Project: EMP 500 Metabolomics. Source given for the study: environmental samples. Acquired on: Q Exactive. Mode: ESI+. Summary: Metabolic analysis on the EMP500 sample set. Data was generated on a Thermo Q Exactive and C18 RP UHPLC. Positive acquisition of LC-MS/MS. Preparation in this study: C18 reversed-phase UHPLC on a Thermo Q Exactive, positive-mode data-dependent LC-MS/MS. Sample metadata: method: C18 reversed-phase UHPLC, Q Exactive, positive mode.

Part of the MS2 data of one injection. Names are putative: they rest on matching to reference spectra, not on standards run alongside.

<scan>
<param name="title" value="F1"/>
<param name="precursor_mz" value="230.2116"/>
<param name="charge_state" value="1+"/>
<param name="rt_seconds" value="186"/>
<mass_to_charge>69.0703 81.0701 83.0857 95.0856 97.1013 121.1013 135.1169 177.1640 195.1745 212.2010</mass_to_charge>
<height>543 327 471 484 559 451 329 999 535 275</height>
<annotation>"C5H9+ (C8H19NO2 lost)" "C6H9+ (C7H19NO2 lost)" "C6H11+ (C7H17NO2 lost)" "C7H11+ (C6H17NO2 lost)" "C7H13+ (C6H15NO2 lost)" "C9H13+ (C4H15NO2 lost)" "C10H15+ (C3H13NO2 lost)" "C13H21+ (2 H2O + NH3 lost)" "C13H23O+ (H2O + NH3 lost)" "C13H26NO+ (H2O lost)"</annotation>
</scan>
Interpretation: The ion is C13H28NO2+. Likely class: Fatty Acyls.

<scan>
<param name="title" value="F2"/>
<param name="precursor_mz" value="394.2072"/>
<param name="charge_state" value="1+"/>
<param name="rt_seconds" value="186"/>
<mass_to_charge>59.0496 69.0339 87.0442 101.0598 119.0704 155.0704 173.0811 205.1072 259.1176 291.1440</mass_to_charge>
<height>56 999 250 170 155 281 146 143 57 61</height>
<annotation>"C3H7O+" "C4H5O+" "C4H7O2+" "C5H9O2+" "C5H11O3+" "C8H11O3+" "C8H13O4+" "C9H17O5+ (C8H15NO4 lost)" "C12H19O6+ (C5H13NO3 lost)" "C13H23O7+ (C4H9NO2 lost)"</annotation>
</scan>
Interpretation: Ion C17H32NO9+, likely [M+NH4]+ of C17H28O9; structure open. Likely class: Carboxylic acids and derivatives.
Structure candidates for C17H28O9 [M+NH4]+, most likely first: 0.18 COC(=O)CC(C)OC(=O)CC(C)OC(=O)CC(C)OC(=O)CC(C)O (in silico); 0.82 not listed

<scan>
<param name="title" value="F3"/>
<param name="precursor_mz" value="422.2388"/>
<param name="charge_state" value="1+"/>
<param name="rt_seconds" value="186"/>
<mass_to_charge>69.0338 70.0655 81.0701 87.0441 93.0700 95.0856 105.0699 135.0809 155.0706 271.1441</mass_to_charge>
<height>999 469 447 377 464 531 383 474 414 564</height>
<annotation>"C4H5O+" "" "C6H9+" "C4H7O2+" "C7H9+" "C7H11+" "C8H9+" "C9H11O+" "C8H11O3+" ""</annotation>
</scan>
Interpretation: The ion is C19H36NO9+.

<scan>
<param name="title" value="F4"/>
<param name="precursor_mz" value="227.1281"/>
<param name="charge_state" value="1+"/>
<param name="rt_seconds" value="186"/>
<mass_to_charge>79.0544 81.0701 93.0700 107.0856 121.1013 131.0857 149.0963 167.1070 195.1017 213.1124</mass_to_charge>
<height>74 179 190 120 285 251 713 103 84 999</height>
<annotation>"C6H7+ (C6H12O4 lost)" "C6H9+ (C6H10O4 lost)" "C7H9+ (C5H10O4 lost)" "C8H11+ (C4H8O4 lost)" "C9H13+ (C3H6O4 lost)" "C10H11+ (C2H8O4 lost)" "C10H13O+ (C2H6O3 lost)" "C10H15O2+ (C2H4O2 lost)" "C11H15O3+ (CH4O lost)" "C11H17O4+ (CH2 lost)"</annotation>
</scan>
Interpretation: Ion C12H19O4+, likely [M+H]+ of C12H18O4; structure open.

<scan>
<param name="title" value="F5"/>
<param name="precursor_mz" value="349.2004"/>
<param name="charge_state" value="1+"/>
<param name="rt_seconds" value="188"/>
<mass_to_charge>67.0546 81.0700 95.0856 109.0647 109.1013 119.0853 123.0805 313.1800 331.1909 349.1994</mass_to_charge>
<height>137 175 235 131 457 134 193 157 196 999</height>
<annotation>"C5H7+" "C6H9+" "C7H11+" "C7H9O+" "C8H13+" "C9H11+" "C8H11O+" "C20H25O3+ (2 H2O lost)" "C20H27O4+ (H2O lost)" "C20H29O5+ (precursor)"</annotation>
</scan>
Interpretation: The ion is C20H29O5+.

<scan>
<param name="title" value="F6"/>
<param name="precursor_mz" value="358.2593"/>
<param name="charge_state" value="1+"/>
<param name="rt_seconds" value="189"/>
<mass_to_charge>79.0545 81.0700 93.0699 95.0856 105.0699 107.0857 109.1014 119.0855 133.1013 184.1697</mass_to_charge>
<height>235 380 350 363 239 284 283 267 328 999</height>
<annotation>"C6H7+" "C6H9+" "C7H9+" "C7H11+" "C8H9+" "C8H11+" "C8H13+" "C9H11+" "C10H13+" "C11H22NO+ (C8H14O4 lost)"</annotation>
</scan>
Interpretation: The ion is C19H36NO5+.

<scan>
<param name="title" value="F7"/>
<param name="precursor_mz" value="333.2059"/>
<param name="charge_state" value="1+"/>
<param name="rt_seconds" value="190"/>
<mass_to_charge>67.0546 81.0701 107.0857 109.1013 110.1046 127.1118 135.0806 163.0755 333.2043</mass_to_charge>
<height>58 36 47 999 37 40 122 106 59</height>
<annotation>"C5H7+" "" "C8H11+" "C8H13+" "" "C8H15O+" "C9H11O+ (C11H18O3 lost)" "C10H11O2+ (C10H18O2 lost)" "C20H29O4+ (precursor)"</annotation>
</scan>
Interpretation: The ion is C20H29O4+.

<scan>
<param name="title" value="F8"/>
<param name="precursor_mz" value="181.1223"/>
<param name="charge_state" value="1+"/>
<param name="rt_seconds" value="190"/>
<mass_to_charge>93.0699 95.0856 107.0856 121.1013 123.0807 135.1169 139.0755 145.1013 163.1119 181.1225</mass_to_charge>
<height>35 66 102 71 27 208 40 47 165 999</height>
<annotation>"C7H9+ (C4H8O2 lost)" "C7H11+ (C4H6O2 lost)" "C8H11+ (C3H6O2 lost)" "C9H13+ (C2H4O2 lost)" "C8H11O+ (C3H6O lost)" "C10H15+ (CH2O2 lost)" "C8H11O2+ (C3H6 lost)" "C11H13+ (2 H2O lost)" "C11H15O+ (H2O lost)" "C11H17O2+ (precursor)"</annotation>
</scan>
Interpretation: Neutral formula C11H16O2 ([M+H]+); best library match Dihydroactinidiolide, SMILES CC1(C)CCCC2(C)OC(=O)C=C12. (Benzofurans)

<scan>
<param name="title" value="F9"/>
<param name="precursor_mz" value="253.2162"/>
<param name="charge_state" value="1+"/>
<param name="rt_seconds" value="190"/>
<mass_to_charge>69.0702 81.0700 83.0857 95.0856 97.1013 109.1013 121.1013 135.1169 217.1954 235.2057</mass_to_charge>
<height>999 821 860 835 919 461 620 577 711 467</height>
<annotation>"C5H9+ (C11H20O2 lost)" "C6H9+ (C10H20O2 lost)" "C6H11+ (C10H18O2 lost)" "C7H11+ (C9H18O2 lost)" "C7H13+ (C9H16O2 lost)" "C8H13+ (C8H16O2 lost)" "C9H13+ (C7H16O2 lost)" "C10H15+ (C6H14O2 lost)" "C16H25+ (2 H2O lost)" "C16H27O+ (H2O lost)"</annotation>
</scan>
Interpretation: The ion is C16H29O2+. Likely class: Fatty Acyls.

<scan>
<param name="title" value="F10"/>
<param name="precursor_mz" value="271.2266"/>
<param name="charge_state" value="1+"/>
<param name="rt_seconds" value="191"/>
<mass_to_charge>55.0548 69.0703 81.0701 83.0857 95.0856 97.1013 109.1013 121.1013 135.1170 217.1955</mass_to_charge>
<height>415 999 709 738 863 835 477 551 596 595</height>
<annotation>"C4H7+" "C5H9+" "C6H9+ (C10H22O3 lost)" "C6H11+ (C10H20O3 lost)" "C7H11+ (C9H20O3 lost)" "C7H13+ (C9H18O3 lost)" "C8H13+ (C8H18O3 lost)" "C9H13+ (C7H18O3 lost)" "C10H15+ (C6H16O3 lost)" ""</annotation>
</scan>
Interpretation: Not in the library, but it fragments like FA 16:1 offset by +15.9949 = +O. Formula C16H30O3, [M+H]+. Probably an extra oxygen (hydroxylated or oxidized form); the site is not known. The link is tentative.

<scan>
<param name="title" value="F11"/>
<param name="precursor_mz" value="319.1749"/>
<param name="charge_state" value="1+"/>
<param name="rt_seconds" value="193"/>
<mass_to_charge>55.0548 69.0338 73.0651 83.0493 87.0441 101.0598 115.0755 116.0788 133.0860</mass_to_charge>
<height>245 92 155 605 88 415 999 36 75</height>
<annotation>"C4H7+" "C4H5O+" "C4H9O+" "C5H7O+" "C4H7O2+" "C5H9O2+" "C6H11O2+" "" "C6H13O3+ (C9H14O4 lost)"</annotation>
</scan>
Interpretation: Ion C15H27O7+, likely [M+H]+ of C15H26O7; structure open.

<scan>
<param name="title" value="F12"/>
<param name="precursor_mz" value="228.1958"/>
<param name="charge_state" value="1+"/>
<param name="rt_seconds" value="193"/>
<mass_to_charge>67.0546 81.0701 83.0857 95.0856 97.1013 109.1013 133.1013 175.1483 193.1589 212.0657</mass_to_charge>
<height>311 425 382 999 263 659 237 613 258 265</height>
<annotation>"C5H7+ (C8H19NO2 lost)" "C6H9+ (C7H17NO2 lost)" "C6H11+ (C7H15NO2 lost)" "C7H11+ (C6H15NO2 lost)" "C7H13+ (C6H13NO2 lost)" "C8H13+ (C5H13NO2 lost)" "C10H13+ (C3H13NO2 lost)" "C13H19+ (2 H2O + NH3 lost)" "C13H21O+ (H2O + NH3 lost)" ""</annotation>
</scan>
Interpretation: The ion is C13H26NO2+. Likely class: Fatty Acyls.

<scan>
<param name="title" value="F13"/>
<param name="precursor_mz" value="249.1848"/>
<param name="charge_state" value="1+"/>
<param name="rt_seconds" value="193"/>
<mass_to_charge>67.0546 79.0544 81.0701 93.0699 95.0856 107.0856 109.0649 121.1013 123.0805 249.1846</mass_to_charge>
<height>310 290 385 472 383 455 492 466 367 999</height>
<annotation>"C5H7+ (C11H18O2 lost)" "C6H7+ (C10H18O2 lost)" "C6H9+ (C10H16O2 lost)" "C7H9+ (C9H16O2 lost)" "C7H11+ (C9H14O2 lost)" "C8H11+ (C8H14O2 lost)" "C7H9O+ (C9H16O lost)" "C9H13+ (C7H12O2 lost)" "C8H11O+ (C8H14O lost)" "C16H25O2+ (precursor)"</annotation>
</scan>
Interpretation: The ion is C16H25O2+.

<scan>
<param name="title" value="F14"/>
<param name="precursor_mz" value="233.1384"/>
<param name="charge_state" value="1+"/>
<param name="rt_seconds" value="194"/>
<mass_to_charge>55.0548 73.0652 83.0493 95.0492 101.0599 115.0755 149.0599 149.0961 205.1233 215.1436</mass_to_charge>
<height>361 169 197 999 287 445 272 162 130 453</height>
<annotation>"C4H7+ (C7H14O5 lost)" "C4H9O+ (C7H12O4 lost)" "C5H7O+ (C6H14O4 lost)" "C6H7O+ (C5H14O4 lost)" "C5H9O2+ (C6H12O3 lost)" "C6H11O2+ (C5H10O3 lost)" "C9H9O2+ (C2H12O3 lost)" "C10H13O+ (CH8O4 lost)" "" ""</annotation>
</scan>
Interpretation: Ion C11H21O5+, likely [M+H]+ of C11H20O5; structure open.
Structure candidates for C11H20O5 [M+H]+, most likely first: 0.07 5-(6-hydroxyhexanoyloxy)pentanoic acid, O=C(O)CCCCOC(=O)CCCCCO; 0.05 O=C(O)CCCCCOC(=O)CCCCO (in silico); 0.88 not listed

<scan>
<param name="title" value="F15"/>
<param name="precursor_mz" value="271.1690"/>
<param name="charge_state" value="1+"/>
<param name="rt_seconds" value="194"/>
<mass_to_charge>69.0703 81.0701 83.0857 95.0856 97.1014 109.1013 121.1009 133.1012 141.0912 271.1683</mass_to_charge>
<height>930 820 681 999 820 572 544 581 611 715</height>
<annotation>"C5H9+" "C6H9+ (C12H14O2 lost)" "C6H11+ (C12H12O2 lost)" "C7H11+ (C11H12O2 lost)" "C7H13+ (C11H10O2 lost)" "C8H13+ (C10H10O2 lost)" "C9H13+ (C9H10O2 lost)" "C10H13+ (C8H10O2 lost)" "C8H13O2+ (C10H10 lost)" "C18H23O2+ (precursor)"</annotation>
</scan>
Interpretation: The ion is C18H23O2+.

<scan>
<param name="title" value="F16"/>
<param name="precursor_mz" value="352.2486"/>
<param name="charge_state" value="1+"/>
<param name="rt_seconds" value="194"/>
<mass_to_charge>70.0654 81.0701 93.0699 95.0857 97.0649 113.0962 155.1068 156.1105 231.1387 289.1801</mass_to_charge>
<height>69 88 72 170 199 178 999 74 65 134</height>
<annotation>"C4H8N+" "C6H9+" "C7H9+" "C7H11+" "C6H9O+" "C7H13O+" "C9H15O2+ (C11H19NO2 lost)" "" "" "C18H25O3+ (C2H9NO lost)"</annotation>
</scan>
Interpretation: The ion is C20H34NO4+.

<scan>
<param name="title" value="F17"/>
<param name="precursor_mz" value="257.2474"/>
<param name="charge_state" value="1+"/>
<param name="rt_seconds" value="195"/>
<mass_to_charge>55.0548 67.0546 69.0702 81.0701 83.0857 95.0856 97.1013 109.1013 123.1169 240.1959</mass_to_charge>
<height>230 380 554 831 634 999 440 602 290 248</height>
<annotation>"C4H7+" "C5H7+ (C11H26O2 lost)" "C5H9+ (C11H24O2 lost)" "C6H9+ (C10H24O2 lost)" "C6H11+ (C10H22O2 lost)" "C7H11+ (C9H22O2 lost)" "C7H13+ (C9H20O2 lost)" "C8H13+ (C8H20O2 lost)" "C9H15+ (C7H18O2 lost)" ""</annotation>
</scan>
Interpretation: The ion is C16H33O2+. Likely class: Fatty Acyls.
Structure candidates for C16H32O2 [M+H]+, most likely first: 0.09 16-hydroxyhexadecan-2-one, CC(=O)CCCCCCCCCCCCCCO; 0.08 OCCCCCCC=CCCCCCCCCO (in silico); 0.83 not listed

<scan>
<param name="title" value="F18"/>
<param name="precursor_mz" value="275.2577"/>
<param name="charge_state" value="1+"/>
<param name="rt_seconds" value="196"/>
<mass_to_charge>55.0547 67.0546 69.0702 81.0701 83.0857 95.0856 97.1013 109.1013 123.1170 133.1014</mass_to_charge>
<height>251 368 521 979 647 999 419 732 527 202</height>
<annotation>"C4H7+" "C5H7+" "C5H9+" "C6H9+ (C10H26O3 lost)" "C6H11+ (C10H24O3 lost)" "C7H11+ (C9H24O3 lost)" "C7H13+ (C9H22O3 lost)" "C8H13+ (C8H22O3 lost)" "C9H15+ (C7H20O3 lost)" ""</annotation>
</scan>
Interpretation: Ion C16H35O3+, likely [M+H]+ of C16H34O3; structure open.

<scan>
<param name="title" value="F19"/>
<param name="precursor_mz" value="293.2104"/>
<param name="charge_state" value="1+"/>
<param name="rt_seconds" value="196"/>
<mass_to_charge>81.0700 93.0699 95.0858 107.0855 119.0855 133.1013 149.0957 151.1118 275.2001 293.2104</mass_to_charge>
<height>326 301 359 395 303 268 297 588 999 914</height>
<annotation>"C6H9+" "C7H9+" "C7H11+ (C11H18O3 lost)" "C8H11+ (C10H18O3 lost)" "C9H11+ (C9H18O3 lost)" "C10H13+ (C8H16O3 lost)" "C10H13O+ (C8H16O2 lost)" "C10H15O+ (C8H14O2 lost)" "C18H27O2+ (H2O lost)" "C18H29O3+ (precursor)"</annotation>
</scan>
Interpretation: The ion is C18H29O3+. Likely class: Fatty Acyls.

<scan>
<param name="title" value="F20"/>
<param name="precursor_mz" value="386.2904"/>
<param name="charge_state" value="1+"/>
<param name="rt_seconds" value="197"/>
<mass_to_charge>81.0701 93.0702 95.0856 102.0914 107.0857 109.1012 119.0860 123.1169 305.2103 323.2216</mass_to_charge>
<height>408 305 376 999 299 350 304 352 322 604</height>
<annotation>"C6H9+" "C7H9+" "C7H11+" "" "C8H11+" "C8H13+" "C9H11+" "C9H15+" "C19H29O3+ (C2H11NO2 lost)" "C19H31O4+ (C2H9NO lost)"</annotation>
</scan>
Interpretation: The ion is C21H40NO5+.
